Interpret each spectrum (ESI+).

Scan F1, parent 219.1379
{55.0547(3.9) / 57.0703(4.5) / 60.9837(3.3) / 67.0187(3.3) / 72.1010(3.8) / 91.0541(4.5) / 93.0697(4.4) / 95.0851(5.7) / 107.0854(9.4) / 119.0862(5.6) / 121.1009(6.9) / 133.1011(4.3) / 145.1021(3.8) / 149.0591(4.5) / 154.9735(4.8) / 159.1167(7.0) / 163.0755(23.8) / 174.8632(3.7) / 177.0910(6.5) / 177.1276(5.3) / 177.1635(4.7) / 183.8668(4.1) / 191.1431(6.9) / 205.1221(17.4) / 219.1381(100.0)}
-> The ion is C14H19O2+. Confidence 0.98. Eluted at 143 s.
Fragment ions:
- 219.1381 precursor
- 205.1221 C13H17O2+
- 191.1431 C13H19O+
- 177.1276 C12H17O+
- 177.0910 C11H13O2+
- 163.0755 C10H11O2+
- 159.1167 C12H15+
- 149.0591 C9H9O2+
- 145.1021 C11H13+
- 133.1011 C10H13+
- 121.1009 C9H13+
- 119.0862 C9H11+
- 107.0854 C8H11+
- 95.0851 C7H11+
- 93.0697 C7H9+
- 91.0541 C7H7+
- 67.0187 C4H3O+
- 57.0703 C4H9+
- 55.0547 C4H7+

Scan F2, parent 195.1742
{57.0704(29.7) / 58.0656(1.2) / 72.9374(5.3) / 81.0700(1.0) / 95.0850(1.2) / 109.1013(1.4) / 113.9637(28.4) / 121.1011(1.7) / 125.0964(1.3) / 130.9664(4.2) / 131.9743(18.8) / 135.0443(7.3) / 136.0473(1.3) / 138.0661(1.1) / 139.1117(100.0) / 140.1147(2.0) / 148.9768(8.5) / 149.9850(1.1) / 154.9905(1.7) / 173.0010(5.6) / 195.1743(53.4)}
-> C13H23O+; most likely C13H22O as [M+H]+. No structure assigned. Confidence 0.95. Eluted at 153 s.
Fragment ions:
- 195.1743 precursor
- 139.1117 C9H15O+
- 57.0704 C4H9+

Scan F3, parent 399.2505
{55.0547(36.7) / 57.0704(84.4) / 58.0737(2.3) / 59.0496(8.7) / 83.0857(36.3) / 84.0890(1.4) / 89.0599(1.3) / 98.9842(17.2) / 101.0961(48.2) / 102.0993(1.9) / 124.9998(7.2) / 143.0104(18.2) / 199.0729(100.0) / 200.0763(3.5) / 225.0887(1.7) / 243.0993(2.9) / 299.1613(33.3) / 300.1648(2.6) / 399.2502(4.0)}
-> Tri(butoxyethyl)phosphate, CCCCOCCOP(=O)(OCCOCCCC)OCCOCCCC or a close isomer (C18H39O7P, [M+H]+). Class: Organic phosphoric acids and derivatives. Confidence 0.96. Eluted at 154 s.
Fragment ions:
- 399.2502 precursor
- 299.1613 C12H28O6P+
- 199.0729 C6H16O5P+
- 143.0104 C2H8O5P+
- 124.9998 C2H6O4P+
- 101.0961 C6H13O+
- 98.9842 H4O4P+
- 83.0857 C6H11+
- 59.0496 C3H7O+
- 57.0704 C4H9+
- 55.0547 C4H7+
Possible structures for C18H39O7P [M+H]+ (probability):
- 48% Tri(butoxyethyl)phosphate, CCCCOCCOP(=O)(OCCOCCCC)OCCOCCCC
- 52% not listed

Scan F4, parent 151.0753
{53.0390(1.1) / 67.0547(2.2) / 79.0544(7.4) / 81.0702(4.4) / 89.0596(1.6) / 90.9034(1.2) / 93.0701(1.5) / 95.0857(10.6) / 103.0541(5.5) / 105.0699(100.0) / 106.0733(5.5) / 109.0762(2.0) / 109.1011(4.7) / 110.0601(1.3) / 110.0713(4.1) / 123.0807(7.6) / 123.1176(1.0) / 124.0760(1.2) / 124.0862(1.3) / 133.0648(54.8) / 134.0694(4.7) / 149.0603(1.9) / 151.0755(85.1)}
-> C9H11O2+; most likely C9H10O2 as [M+H]+. No structure assigned. Confidence 0.93. Eluted at 152 s.
Fragment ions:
- 151.0755 precursor
- 133.0648 C9H9O+
- 123.0807 C8H11O+
- 105.0699 C8H9+
- 103.0541 C8H7+
- 95.0857 C7H11+
- 81.0702 C6H9+
- 79.0544 C6H7+
Possible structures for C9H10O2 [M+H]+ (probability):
- 21% Hydrocinnamic acid, O=C(O)CCc1ccccc1
- 4% 3-methyl-4,5-dihydro-3H-2-benzofuran-1-one, CC1OC(=O)C2=C1CCC=C2
- 3% CC(=O)c1cc(C)ccc1O
- 72% not listed

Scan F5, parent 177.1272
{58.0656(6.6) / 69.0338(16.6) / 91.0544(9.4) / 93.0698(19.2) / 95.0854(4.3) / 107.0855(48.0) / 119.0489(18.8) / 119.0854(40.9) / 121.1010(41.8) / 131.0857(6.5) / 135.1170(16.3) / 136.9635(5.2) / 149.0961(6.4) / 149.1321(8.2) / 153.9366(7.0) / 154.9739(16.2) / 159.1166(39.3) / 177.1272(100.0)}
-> The ion is C12H17O+. Confidence 1.00. Eluted at 133 s.
Fragment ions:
- 177.1272 precursor
- 159.1166 C12H15+
- 149.1321 C11H17+
- 149.0961 C10H13O+
- 135.1170 C10H15+
- 131.0857 C10H11+
- 121.1010 C9H13+
- 119.0854 C9H11+
- 119.0489 C8H7O+
- 107.0855 C8H11+
- 95.0854 C7H11+
- 93.0698 C7H9+
- 91.0544 C7H7+
- 69.0338 C4H5O+

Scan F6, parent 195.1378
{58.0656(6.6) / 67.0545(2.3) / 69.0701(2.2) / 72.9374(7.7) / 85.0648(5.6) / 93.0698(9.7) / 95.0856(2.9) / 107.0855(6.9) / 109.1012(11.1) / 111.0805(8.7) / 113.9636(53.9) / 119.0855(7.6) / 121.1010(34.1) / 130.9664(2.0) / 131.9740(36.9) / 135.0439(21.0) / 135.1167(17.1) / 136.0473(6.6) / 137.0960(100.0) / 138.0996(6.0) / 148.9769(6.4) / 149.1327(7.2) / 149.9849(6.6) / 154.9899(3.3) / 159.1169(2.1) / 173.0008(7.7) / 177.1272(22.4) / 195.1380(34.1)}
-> The ion is C12H19O2+. Confidence 0.99. Eluted at 133 s.
Fragment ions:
- 195.1380 precursor
- 177.1272 C12H17O+
- 149.1327 C11H17+
- 137.0960 C9H13O+
- 135.1167 C10H15+
- 121.1010 C9H13+
- 119.0855 C9H11+
- 111.0805 C7H11O+
- 109.1012 C8H13+
- 107.0855 C8H11+
- 93.0698 C7H9+
- 85.0648 C5H9O+

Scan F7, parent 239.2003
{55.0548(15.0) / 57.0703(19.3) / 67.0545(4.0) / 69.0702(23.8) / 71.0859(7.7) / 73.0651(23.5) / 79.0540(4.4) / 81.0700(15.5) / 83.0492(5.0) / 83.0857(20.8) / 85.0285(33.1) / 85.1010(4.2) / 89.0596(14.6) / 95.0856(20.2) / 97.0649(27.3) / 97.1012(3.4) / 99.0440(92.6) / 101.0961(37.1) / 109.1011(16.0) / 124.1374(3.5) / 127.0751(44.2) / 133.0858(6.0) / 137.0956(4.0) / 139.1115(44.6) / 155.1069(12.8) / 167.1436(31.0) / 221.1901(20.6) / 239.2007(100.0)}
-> The ion is C15H27O2+. Confidence 1.00. Eluted at 157 s.
Fragment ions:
- 239.2007 precursor
- 221.1901 C15H25O+
- 167.1436 C11H19O+
- 155.1069 C9H15O2+
- 139.1115 C9H15O+
- 137.0956 C9H13O+
- 127.0751 C7H11O2+
- 109.1011 C8H13+
- 101.0961 C6H13O+
- 99.0440 C5H7O2+
- 97.0649 C6H9O+
- 95.0856 C7H11+
- 85.1010 C6H13+
- 85.0285 C4H5O2+
- 83.0857 C6H11+
- 83.0492 C5H7O+
- 81.0700 C6H9+
- 79.0540 C6H7+
- 73.0651 C4H9O+
- 71.0859 C5H11+
- 69.0702 C5H9+
- 67.0545 C5H7+
- 57.0703 C4H9+
- 55.0548 C4H7+

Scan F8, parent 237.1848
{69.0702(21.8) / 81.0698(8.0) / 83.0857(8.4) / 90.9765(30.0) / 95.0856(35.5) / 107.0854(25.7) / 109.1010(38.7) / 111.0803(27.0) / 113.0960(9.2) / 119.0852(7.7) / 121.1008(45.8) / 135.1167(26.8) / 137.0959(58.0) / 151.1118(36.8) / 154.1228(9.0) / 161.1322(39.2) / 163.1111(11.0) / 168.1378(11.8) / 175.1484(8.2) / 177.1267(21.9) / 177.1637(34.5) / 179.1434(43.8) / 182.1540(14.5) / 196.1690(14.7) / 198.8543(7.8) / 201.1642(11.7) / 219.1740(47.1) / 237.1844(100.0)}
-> The ion is C15H25O2+. Class: Prenol lipids. Confidence 1.00. Eluted at 144 s.
Fragment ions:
- 237.1844 precursor
- 219.1740 C15H23O+
- 201.1642 C15H21+
- 179.1434 C12H19O+
- 177.1637 C13H21+
- 177.1267 C12H17O+
- 175.1484 C13H19+
- 163.1111 C11H15O+
- 161.1322 C12H17+
- 151.1118 C10H15O+
- 137.0959 C9H13O+
- 135.1167 C10H15+
- 121.1008 C9H13+
- 119.0852 C9H11+
- 113.0960 C7H13O+
- 111.0803 C7H11O+
- 109.1010 C8H13+
- 107.0854 C8H11+
- 95.0856 C7H11+
- 83.0857 C6H11+
- 81.0698 C6H9+
- 69.0702 C5H9+

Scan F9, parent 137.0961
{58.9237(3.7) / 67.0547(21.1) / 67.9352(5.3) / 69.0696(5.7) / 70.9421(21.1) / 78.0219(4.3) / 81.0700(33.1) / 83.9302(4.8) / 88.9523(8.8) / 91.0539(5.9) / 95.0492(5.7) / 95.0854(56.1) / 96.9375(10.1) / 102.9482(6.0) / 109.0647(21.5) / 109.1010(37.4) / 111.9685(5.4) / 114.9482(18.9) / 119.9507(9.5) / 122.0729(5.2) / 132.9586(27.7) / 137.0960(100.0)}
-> The ion is C9H13O+. Confidence 1.00. Eluted at 128 s.
Fragment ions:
- 137.0960 precursor
- 109.1010 C8H13+
- 109.0647 C7H9O+
- 95.0854 C7H11+
- 95.0492 C6H7O+
- 91.0539 C7H7+
- 81.0700 C6H9+
- 69.0696 C5H9+
- 67.0547 C5H7+
Possible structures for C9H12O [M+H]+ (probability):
- 5% 4-Ethyl-2-methylphenol, CCc1ccc(O)c(C)c1
- 4% 2-Ethyl-6-methylphenol, CCc1cccc(C)c1O
- 4% Cc1ccc(C(C)O)cc1
- 3% 2-Ethyl-4-methylphenol, CCc1cc(C)ccc1O
- 84% not listed

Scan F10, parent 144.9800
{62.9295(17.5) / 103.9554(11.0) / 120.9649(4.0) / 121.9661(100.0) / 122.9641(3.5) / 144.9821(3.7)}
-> Unknown. Eluted at 301 s.

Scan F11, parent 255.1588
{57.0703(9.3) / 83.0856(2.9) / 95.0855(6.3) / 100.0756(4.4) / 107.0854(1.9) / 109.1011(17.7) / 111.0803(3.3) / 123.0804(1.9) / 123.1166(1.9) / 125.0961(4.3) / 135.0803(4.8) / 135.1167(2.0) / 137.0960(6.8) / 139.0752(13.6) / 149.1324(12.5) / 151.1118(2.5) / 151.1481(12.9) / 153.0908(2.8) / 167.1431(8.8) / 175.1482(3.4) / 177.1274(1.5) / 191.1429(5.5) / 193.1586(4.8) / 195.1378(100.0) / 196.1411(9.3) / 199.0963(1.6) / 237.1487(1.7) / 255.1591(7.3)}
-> The ion is C14H23O4+. Confidence 0.99. Eluted at 139 s.
Fragment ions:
- 255.1591 precursor
- 195.1378 C12H19O2+
- 193.1586 C13H21O+
- 191.1429 C13H19O+
- 167.1431 C11H19O+
- 151.1481 C11H19+
- 149.1324 C11H17+
- 139.0752 C8H11O2+
- 137.0960 C9H13O+
- 135.0803 C9H11O+
- 125.0961 C8H13O+
- 109.1011 C8H13+
- 95.0855 C7H11+
- 57.0703 C4H9+

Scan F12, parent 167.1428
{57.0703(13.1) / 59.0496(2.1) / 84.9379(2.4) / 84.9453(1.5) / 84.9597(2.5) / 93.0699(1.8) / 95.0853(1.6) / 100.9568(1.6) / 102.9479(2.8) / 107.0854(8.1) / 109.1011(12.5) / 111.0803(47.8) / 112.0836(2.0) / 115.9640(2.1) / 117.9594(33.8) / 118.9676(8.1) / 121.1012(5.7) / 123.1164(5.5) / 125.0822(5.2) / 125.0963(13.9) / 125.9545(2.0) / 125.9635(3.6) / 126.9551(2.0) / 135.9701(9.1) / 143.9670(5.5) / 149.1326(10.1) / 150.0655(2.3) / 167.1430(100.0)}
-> The ion is C11H19O+. Confidence 0.96. Eluted at 139 s.
Fragment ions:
- 167.1430 precursor
- 149.1326 C11H17+
- 125.0963 C8H13O+
- 123.1164 C9H15+
- 121.1012 C9H13+
- 111.0803 C7H11O+
- 109.1011 C8H13+
- 107.0854 C8H11+
- 59.0496 C3H7O+
- 57.0703 C4H9+
Possible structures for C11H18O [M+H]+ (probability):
- 5% 2-Hexylidenecyclopentanone, CCCCCC=C1CCCC1=O
- 3% 2-butyl-5-methylcyclohex-2-en-1-one, CCCCC1=CCC(C)CC1=O
- 3% 3-methyl-2-pentylidenecyclopentan-1-one, CCCCC=C1C(=O)CCC1C
- 89% not listed

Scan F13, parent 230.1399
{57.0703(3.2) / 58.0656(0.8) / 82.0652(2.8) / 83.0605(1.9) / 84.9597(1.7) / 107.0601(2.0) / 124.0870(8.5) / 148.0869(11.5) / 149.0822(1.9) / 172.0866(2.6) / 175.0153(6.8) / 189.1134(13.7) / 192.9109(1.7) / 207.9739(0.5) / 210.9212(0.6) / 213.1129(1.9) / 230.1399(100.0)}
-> The ion is C12H16N5+. Class: Diazines. Confidence 1.00. Eluted at 134 s.
Fragment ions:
- 230.1399 precursor
- 213.1129 C12H13N4+
- 189.1134 C10H13N4+
- 172.0866 C10H10N3+
- 149.0822 C7H9N4+
- 148.0869 C8H10N3+
- 124.0870 C6H10N3+
- 107.0601 C6H7N2+
- 83.0605 C4H7N2+
- 82.0652 C5H8N+
- 58.0656 C3H8N+
- 57.0703 C4H9+

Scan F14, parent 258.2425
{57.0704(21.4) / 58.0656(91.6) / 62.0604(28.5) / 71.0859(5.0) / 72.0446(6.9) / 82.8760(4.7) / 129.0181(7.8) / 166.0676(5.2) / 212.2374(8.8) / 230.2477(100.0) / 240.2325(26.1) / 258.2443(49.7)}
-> C15H32NO2+; most likely C15H31NO2 as [M+H]+. No structure assigned. Confidence 0.89. Eluted at 155 s.
Fragment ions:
- 258.2443 precursor
- 240.2325 C15H30NO+
- 230.2477 C14H32NO+
- 212.2374 C14H30N+
- 72.0446 C3H6NO+
- 71.0859 C5H11+
- 62.0604 C2H8NO+
- 58.0656 C3H8N+
- 57.0704 C4H9+
Possible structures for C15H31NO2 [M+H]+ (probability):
- 20% CCCCCCCCCCCCN(C=O)CCO (in silico)
- 80% not listed

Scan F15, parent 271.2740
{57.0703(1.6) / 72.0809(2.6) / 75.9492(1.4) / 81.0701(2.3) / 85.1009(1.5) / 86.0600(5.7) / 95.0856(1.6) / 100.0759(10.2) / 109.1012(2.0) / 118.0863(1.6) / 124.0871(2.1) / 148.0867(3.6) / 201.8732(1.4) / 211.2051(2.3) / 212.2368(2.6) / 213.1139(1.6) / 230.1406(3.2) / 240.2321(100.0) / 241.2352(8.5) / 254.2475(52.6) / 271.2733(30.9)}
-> C16H35N2O+; most likely C16H34N2O as [M+H]+. No structure assigned. Confidence 0.94. Eluted at 138 s.
Fragment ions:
- 271.2733 precursor
- 254.2475 C16H32NO+
- 240.2321 C15H30NO+
- 100.0759 C5H10NO+
- 86.0600 C4H8NO+
Possible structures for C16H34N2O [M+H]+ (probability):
- 24% N-(3-aminopropyl)-N-methyldodecanamide, CCCCCCCCCCCC(=O)N(C)CCCN
- 76% not listed

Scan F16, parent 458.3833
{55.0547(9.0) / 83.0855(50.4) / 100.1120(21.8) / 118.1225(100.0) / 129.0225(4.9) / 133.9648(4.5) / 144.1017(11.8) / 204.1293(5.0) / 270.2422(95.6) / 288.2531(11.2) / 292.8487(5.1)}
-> The ion is C26H52NO5+. Class: Fatty Acyls. Confidence 1.00. Eluted at 161 s.
Fragment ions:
- 288.2531 C16H34NO3+
- 270.2422 C16H32NO2+
- 144.1017 C7H14NO2+
- 118.1225 C6H16NO+
- 100.1120 C6H14N+
- 83.0855 C6H11+
- 55.0547 C4H7+

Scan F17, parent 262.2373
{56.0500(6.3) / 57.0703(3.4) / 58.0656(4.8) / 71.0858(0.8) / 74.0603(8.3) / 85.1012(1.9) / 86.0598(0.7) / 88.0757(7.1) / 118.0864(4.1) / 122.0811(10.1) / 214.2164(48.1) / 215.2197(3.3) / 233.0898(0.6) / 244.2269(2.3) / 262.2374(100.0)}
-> The ion is C14H32NO3+. Confidence 0.98. Eluted at 131 s.
Fragment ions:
- 262.2374 precursor
- 244.2269 C14H30NO2+
- 214.2164 C13H28NO+
- 122.0811 C4H12NO3+
- 118.0864 C5H12NO2+
- 88.0757 C4H10NO+
- 74.0603 C3H8NO+
- 58.0656 C3H8N+
- 57.0703 C4H9+
- 56.0500 C3H6N+

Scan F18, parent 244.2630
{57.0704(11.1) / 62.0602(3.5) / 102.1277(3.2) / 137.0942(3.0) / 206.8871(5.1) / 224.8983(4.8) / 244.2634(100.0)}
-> C15H34NO+; most likely C15H33NO as [M+H]+. No structure assigned. Confidence 0.92. Eluted at 141 s.
Fragment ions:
- 244.2634 precursor
- 102.1277 C6H16N+
- 62.0602 C2H8NO+
- 57.0704 C4H9+
Possible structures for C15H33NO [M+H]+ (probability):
- 33% laurixamine, CCCCCCCCCCCCOCCCN
- 7% 2-(11-methyldodecylamino)ethanol, CC(C)CCCCCCCCCCNCCO
- 6% 2-(11-methyldodecoxy)ethanamine, CC(C)CCCCCCCCCCOCCN
- 54% not listed

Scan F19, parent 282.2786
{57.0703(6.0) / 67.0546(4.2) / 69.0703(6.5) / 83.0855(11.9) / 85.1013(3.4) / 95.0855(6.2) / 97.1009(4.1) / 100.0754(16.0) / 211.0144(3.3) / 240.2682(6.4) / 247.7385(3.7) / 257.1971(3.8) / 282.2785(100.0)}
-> The ion is C18H36NO+. Confidence 0.98. Eluted at 146 s.
Fragment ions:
- 282.2785 precursor
- 240.2682 C16H34N+
- 100.0754 C5H10NO+
- 97.1009 C7H13+
- 95.0855 C7H11+
- 85.1013 C6H13+
- 83.0855 C6H11+
- 69.0703 C5H9+
- 67.0546 C5H7+
- 57.0703 C4H9+

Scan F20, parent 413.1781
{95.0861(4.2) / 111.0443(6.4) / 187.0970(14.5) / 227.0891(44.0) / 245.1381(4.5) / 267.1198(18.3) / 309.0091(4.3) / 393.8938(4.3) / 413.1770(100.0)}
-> C18H30NaO9+; most likely C18H30O9 as [M+Na]+. No structure assigned. Confidence 0.94. Eluted at 130 s.
Fragment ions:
- 413.1770 precursor
- 267.1198 C12H20NaO5+
- 245.1381 C12H21O5+
- 227.0891 C9H16NaO5+
- 187.0970 C9H15O4+
- 111.0443 C6H7O2+
- 95.0861 C7H11+

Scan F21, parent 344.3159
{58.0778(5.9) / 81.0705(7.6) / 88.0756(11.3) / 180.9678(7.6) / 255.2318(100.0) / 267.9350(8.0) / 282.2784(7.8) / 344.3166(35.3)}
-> The ion is C20H42NO3+. Confidence 0.99. Eluted at 152 s.
Fragment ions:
- 344.3166 precursor
- 282.2784 C18H36NO+
- 255.2318 C16H31O2+
- 88.0756 C4H10NO+
- 81.0705 C6H9+

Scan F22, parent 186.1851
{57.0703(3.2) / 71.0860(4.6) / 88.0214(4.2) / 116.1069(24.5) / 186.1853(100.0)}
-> C11H24NO+; most likely C11H23NO as [M+H]+. No structure assigned. Confidence 0.99. Eluted at 149 s.
Fragment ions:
- 186.1853 precursor
- 116.1069 C6H14NO+
- 71.0860 C5H11+
- 57.0703 C4H9+
Possible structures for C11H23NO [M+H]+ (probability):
- 12% 3-methyl-N-(2-methylbutyl)pentanamide, CCC(C)CNC(=O)CC(C)CC
- 9% CCC(C)CNC(=O)C(C)C(C)C (in silico)
- 6% N-[(2S)-2-methylbutyl]hexanamide, CCCCCC(=O)NCC(C)CC
- 3% CCCCCNC(=O)CC(C)CC (in silico)
- 70% not listed

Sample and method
Mass spectrometer: Q Exactive
Method: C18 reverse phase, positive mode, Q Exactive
Run type: blank
Data set: ONR Primary - plasma
Keywords: GNPS, sleep, metabolomics
